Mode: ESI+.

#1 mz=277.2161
very strong, 70-100%: 93.070 [C7H9+ (loss of C11H20O2)]	135.116 [C10H15+ (loss of C8H14O2)]. strong, 30-70%: 45.034	67.054 [C5H7+]	79.054 [C6H7+ (loss of C12H22O2)]	81.070 [C6H9+ (loss of C12H20O2)]	91.054 [C7H7+ (loss of C11H22O2)]	121.101 [C9H13+ (loss of C9H16O2)]	161.131 [C12H17+ (loss of C6H12O2)]. medium, 10-30%: 57.035	71.087	85.063	95.086 [C7H11+ (loss of C11H18O2)]	129.022	131.084 [C10H11+ (loss of C8H18O2)]	133.101 [C10H13+ (loss of C8H16O2)]	145.099	149.131	157.875	171.886	235.827	277.215 [C18H29O2+ precursor].
Result: Ion formula C18H29O2+; adduct and structure open. Estimated probability 1.00.

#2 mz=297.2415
very strong, 70-100%: 71.086 [C5H11+]. strong, 30-70%: 43.054 [C3H7+]	67.054 [C5H7+]	81.070 [C6H9+]	97.101 [C7H13+]	99.080 [C6H11O+ (loss of C12H22O2)]	147.115. medium, 10-30%: 79.053 [C6H7+]	83.086 [C6H11+]	91.053 [C7H7+]	93.068	95.086 [C7H11+]	109.102 [C8H13+ (loss of C10H20O3)]	119.085 [C9H11+ (loss of C9H22O3)]	127.112 [C8H15O+ (loss of C10H18O2)]	135.116 [C10H15+ (loss of C8H18O3)]	136.061	163.144	165.126 [C11H17O+ (loss of C7H16O2)]	187.146	243.209 [C18H27+ (loss of 3 H2O)]. weak, 0-10%: 181.158 [C12H21O+ (loss of C6H12O2)].
Result: Ion C18H33O3+, likely [M+H]+ of C18H32O3; structure open. Class: Fatty Acyls. Estimated probability 0.79.

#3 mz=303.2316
very strong, 70-100%: 303.230 [C20H31O2+ precursor]. strong, 30-70%: 43.055 [C3H7+]	67.054 [C5H7+]	81.070 [C6H9+]	91.054 [C7H7+]	93.071	105.070 [C8H9+ (loss of C12H22O2)]	145.098	233.155. medium, 10-30%: 71.084	79.054 [C6H7+]	107.085 [C8H11+ (loss of C12H20O2)]	111.053	117.070 [C9H9+ (loss of C11H22O2)]	119.084 [C9H11+ (loss of C11H20O2)]	157.100 [C12H13+ (loss of C8H18O2)]	179.106 [C11H15O2+ (loss of C9H16)]	181.888	194.894	201.126	201.166	285.221 [C20H29O+ (loss of H2O)].
Result: Ion formula C20H31O2+; adduct and structure open. Estimated probability 1.00.

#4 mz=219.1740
very strong, 70-100%: 219.173 [C15H23O+ precursor]. strong, 30-70%: 57.070 [C4H9+ (loss of C11H14O)]. medium, 10-30%: 55.054 [C4H7+ (loss of C11H16O)]	131.083	161.131 [C12H17+ (loss of C3H6O)]	203.140. weak, 0-10%: 41.038 [C3H5+ (loss of C12H18O)]	43.018 [C2H3O+ (loss of C13H20)]	57.933	83.048	84.959	84.996	91.053 [C7H7+ (loss of C8H16O)]	107.072	119.084	129.020	129.916	131.855	147.039	172.858	177.125	189.115.
Result: Ion formula C15H23O+; adduct and structure open. Estimated probability 0.95.

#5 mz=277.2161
very strong, 70-100%: 67.055 [C5H7+]	121.101 [C9H13+ (loss of C9H16O2)]	135.116 [C10H15+ (loss of C8H14O2)]. strong, 30-70%: 69.070 [C5H9+]	79.055 [C6H7+ (loss of C12H22O2)]	81.070 [C6H9+ (loss of C12H20O2)]	93.069 [C7H9+ (loss of C11H20O2)]	107.085 [C8H11+ (loss of C10H18O2)]	277.215 [C18H29O2+ precursor]. medium, 10-30%: 55.054 [C4H7+]	57.071	83.087	91.054 [C7H7+ (loss of C11H22O2)]	95.086 [C7H11+ (loss of C11H18O2)]	97.070	101.059 [C5H9O2+ (loss of C13H20)]	119.086 [C9H11+ (loss of C9H18O2)]	129.068	143.942	147.115	157.875	198.062.
Result: Ion formula C18H29O2+; adduct and structure open. Class: Fatty Acyls. Estimated probability 1.00.

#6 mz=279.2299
very strong, 70-100%: 71.086 [C5H11+]	219.174 [C15H23O+ (loss of C3H8O)]. strong, 30-70%: 43.055 [C3H7+]	99.080 [C6H11O+ (loss of C12H20O)]	147.116 [C11H15+ (loss of C7H16O2)]. medium, 10-30%: 57.034 [C3H5O+]	57.069	67.054 [C5H7+]	79.055 [C6H7+]	81.070 [C6H9+ (loss of C12H22O2)]	93.068	95.084	105.070 [C8H9+ (loss of C10H22O2)]	109.101 [C8H13+ (loss of C10H18O2)]	119.086 [C9H11+ (loss of C9H20O2)]	123.117 [C9H15+ (loss of C9H16O2)]	243.207. weak, 0-10%: 84.960	98.974	131.086 [C10H11+ (loss of C8H20O2)]	149.019	165.128.
Result: Ion formula C18H31O2+; adduct and structure open. Estimated probability 1.00.

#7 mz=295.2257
very strong, 70-100%: 121.101 [C9H13+ (loss of C9H18O3)]	135.117 [C10H15+ (loss of C8H16O3)]. strong, 30-70%: 67.055 [C5H7+]	81.070 [C6H9+]	83.085 [C6H11+]	91.054 [C7H7+]	93.069 [C7H9+]	95.086	107.087	109.101 [C8H13+ (loss of C10H18O3)]	241.193	277.213. medium, 10-30%: 57.069 [C4H9+]	69.071 [C5H9+]	97.101 [C7H13+ (loss of C11H18O3)]	119.085 [C9H11+ (loss of C9H20O3)]	147.117 [C11H15+ (loss of C7H16O3)]	149.132 [C11H17+ (loss of C7H14O3)]	161.133 [C12H17+ (loss of C6H14O3)]	172.859	175.144	259.204 [C18H27O+ (loss of 2 H2O)].
Result: Ion formula C18H31O3+; adduct and structure open. Estimated probability 1.00.

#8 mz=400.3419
very strong, 70-100%: 85.029 [C4H5O2+]	400.341 [C23H46NO4+ precursor]. medium, 10-30%: 60.081 [C3H10N+]	341.268 [C20H37O4+ (loss of C3H9N)]. weak, 0-10%: 57.070	144.102	239.235.
Result: Ion formula C23H46NO4+; adduct and structure open. Class: Fatty Acyls. Estimated probability 1.00.

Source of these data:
Species: Homo sapiens
Instrument: 6545 Q-TOF LC/MS
Data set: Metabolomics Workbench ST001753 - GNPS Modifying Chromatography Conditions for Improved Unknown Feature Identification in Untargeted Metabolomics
